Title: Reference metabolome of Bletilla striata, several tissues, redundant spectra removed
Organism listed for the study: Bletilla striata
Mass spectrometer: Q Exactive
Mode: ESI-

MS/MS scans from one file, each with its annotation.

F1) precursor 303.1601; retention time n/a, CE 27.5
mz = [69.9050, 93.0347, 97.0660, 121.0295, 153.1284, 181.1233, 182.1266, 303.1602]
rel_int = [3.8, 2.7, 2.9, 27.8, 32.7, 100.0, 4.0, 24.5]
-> Composition C18H23O4-; not identified further.
Peak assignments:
- 121.0295 C7H5O2- (loss of C11H18O2)
- 153.1284 C10H17O- (loss of C8H6O3)
- 181.1233 C11H17O2- (loss of C7H6O2)
- 303.1602 precursor

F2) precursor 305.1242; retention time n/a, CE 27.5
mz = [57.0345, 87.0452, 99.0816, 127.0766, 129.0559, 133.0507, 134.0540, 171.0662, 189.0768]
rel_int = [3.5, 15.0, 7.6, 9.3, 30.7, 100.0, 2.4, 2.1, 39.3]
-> Ion C13H21O8-, likely [M-H]- of C13H22O8; structure open.
Peak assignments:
- 87.0452 C4H7O2-
- 99.0816 C6H11O-
- 127.0766 C7H11O2- (loss of C6H10O6)
- 129.0559 C6H9O3- (loss of C7H12O5)
- 133.0507 C5H9O4- (loss of C8H12O4)
- 189.0768 C8H13O5- (loss of C5H8O3)

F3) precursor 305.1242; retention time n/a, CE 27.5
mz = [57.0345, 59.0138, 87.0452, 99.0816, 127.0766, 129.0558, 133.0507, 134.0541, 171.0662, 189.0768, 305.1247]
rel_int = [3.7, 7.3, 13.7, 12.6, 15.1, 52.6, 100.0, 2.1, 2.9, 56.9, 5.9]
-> Ion C13H21O8-, likely [M-H]- of C13H22O8; structure open.
Peak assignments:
- 59.0138 C2H3O2-
- 87.0452 C4H7O2-
- 99.0816 C6H11O-
- 127.0766 C7H11O2- (loss of C6H10O6)
- 129.0558 C6H9O3- (loss of C7H12O5)
- 133.0507 C5H9O4- (loss of C8H12O4)
- 189.0768 C8H13O5- (loss of C5H8O3)
- 305.1247 precursor

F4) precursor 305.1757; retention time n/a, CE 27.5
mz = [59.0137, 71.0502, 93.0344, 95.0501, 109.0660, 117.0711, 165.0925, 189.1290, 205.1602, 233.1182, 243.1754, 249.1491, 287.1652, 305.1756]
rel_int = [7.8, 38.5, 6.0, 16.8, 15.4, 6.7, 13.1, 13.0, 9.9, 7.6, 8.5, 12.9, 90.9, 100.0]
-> Composition C18H25O4-; not identified further.
Peak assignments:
- 59.0137 C2H3O2-
- 71.0502 C4H7O-
- 93.0344 C6H5O-
- 95.0501 C6H7O-
- 109.0660 C7H9O- (loss of C11H16O3)
- 117.0711 C9H9- (loss of C9H16O4)
- 165.0925 C10H13O2- (loss of C8H12O2)
- 189.1290 C13H17O- (loss of C5H8O3)
- 205.1602 C14H21O- (loss of C4H4O3)
- 233.1182 C14H17O3- (loss of C4H8O)
- 243.1754 C17H23O- (loss of CH2O3)
- 287.1652 C18H23O3- (loss of H2O)
- 305.1756 precursor

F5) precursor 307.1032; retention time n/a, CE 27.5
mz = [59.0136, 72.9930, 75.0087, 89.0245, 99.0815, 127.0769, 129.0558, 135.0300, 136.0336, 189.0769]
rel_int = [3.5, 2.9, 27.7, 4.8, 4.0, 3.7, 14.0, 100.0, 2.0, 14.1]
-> Tentative composition C12H19O9-.
Peak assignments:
- 75.0087 C2H3O3-
- 89.0245 C3H5O3-
- 99.0815 C6H11O-
- 129.0558 C6H9O3- (loss of C6H10O6)
- 135.0300 C4H7O5- (loss of C8H12O4)
- 189.0769 C8H13O5- (loss of C4H6O4)

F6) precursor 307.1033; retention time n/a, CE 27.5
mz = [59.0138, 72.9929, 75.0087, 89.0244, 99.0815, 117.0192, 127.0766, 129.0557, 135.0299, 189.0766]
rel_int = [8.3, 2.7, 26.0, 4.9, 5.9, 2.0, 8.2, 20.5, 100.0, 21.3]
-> Tentative composition C12H19O9-.
Peak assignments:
- 59.0138 C2H3O2-
- 75.0087 C2H3O3-
- 89.0244 C3H5O3-
- 99.0815 C6H11O-
- 127.0766 C7H11O2- (loss of C5H8O7)
- 129.0557 C6H9O3- (loss of C6H10O6)
- 135.0299 C4H7O5- (loss of C8H12O4)
- 189.0766 C8H13O5- (loss of C4H6O4)

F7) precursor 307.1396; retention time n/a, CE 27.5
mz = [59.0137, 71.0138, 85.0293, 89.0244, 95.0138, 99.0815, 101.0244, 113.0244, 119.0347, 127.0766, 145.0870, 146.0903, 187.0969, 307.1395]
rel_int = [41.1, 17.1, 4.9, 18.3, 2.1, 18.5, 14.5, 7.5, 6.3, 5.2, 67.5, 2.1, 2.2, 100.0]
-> Composition C13H23O8-; not identified further.
Peak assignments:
- 59.0137 C2H3O2-
- 71.0138 C3H3O2-
- 85.0293 C4H5O2-
- 89.0244 C3H5O3-
- 99.0815 C6H11O-
- 101.0244 C4H5O3-
- 113.0244 C5H5O3- (loss of C8H18O5)
- 119.0347 C4H7O4- (loss of C9H16O4)
- 127.0766 C7H11O2- (loss of C6H12O6)
- 145.0870 C7H13O3- (loss of C6H10O5)
- 307.1395 precursor

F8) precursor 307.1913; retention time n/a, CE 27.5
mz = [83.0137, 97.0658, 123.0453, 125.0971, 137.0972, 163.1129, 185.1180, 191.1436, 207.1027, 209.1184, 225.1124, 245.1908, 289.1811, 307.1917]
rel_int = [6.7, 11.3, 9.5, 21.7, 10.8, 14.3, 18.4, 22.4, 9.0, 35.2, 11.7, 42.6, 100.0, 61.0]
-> Composition C18H27O4-; not identified further.
Peak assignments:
- 83.0137 C4H3O2-
- 97.0658 C6H9O-
- 123.0453 C7H7O2- (loss of C11H20O2)
- 125.0971 C8H13O- (loss of C10H14O3)
- 137.0972 C9H13O- (loss of C9H14O3)
- 163.1129 C11H15O- (loss of C7H12O3)
- 185.1180 C10H17O3- (loss of C8H10O)
- 207.1027 C12H15O3- (loss of C6H12O)
- 209.1184 C12H17O3- (loss of C6H10O)
- 289.1811 C18H25O3- (loss of H2O)
- 307.1917 precursor
